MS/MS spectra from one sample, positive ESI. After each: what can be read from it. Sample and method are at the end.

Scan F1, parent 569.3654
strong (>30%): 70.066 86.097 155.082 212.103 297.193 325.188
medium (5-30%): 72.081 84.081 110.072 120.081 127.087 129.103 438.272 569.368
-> Ion C27H49N6O7+, likely [M+H]+ of C27H48N6O7; structure open. Estimated probability 0.96. Observed at 3.4 min.
Peaks: m/z 70.066 C4H8N+ | m/z 72.081 C4H10N+ | m/z 84.081 C5H10N+ | m/z 86.097 C5H12N+ | m/z 110.072 C5H8N3+ | m/z 120.081 C8H10N+ | m/z 127.087 C6H11N2O+ | m/z 129.103 C6H13N2O+ | m/z 155.082 C7H11N2O2+ | m/z 212.103 C9H14N3O3+ | m/z 297.193 C14H25N4O3+ | m/z 325.188 C15H25N4O4+ | m/z 438.272 C21H36N5O5+ | m/z 569.368 C27H49N6O7+ precursor

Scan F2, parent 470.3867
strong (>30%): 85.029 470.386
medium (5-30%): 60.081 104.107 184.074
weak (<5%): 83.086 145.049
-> acylcarnitine; CAR 20:1;O; C27H51NO5; [M+H]+. The places of the oxygens and of any double bond are not determined. Observed at 6.6 min.
Peaks: m/z 60.081 C3H10N+ | m/z 83.086 C6H11+ | m/z 85.029 C4H5O2+ | m/z 104.107 C5H14NO+ | m/z 145.049 C6H9O4+ | m/z 184.074 C9H12O4+• | m/z 470.386 C27H52NO5+ precursor

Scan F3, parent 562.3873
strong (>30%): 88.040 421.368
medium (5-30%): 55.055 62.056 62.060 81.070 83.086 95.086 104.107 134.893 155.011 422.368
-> lysophosphatidylethanolamine; LPE 24:2; C29H56NO7P; [M+H]+. Observed at 7.6 min.
Peaks: m/z 55.055 C4H7+ | m/z 62.060 C2H8NO+ | m/z 81.070 C6H9+ | m/z 83.086 C6H11+ | m/z 88.040 C3H6NO2+ | m/z 95.086 C7H11+ | m/z 155.011 C3H8O5P+ | m/z 421.368 C27H49O3+

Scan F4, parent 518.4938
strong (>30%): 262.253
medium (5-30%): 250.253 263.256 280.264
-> Ion formula C34H64NO2+; adduct and structure open. Class: Sphingolipids. Estimated probability 1.00. Observed at 9.8 min.
Peaks: m/z 250.253 C17H32N+ | m/z 262.253 C18H32N+ | m/z 280.264 C18H34NO+

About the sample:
Species: Mus musculus
MS platform: Q Exactive
Material: colon
Method: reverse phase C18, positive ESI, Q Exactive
Extract: methanol-water (1:1)
Data set: ABX 3D Mouse Plates 1-16
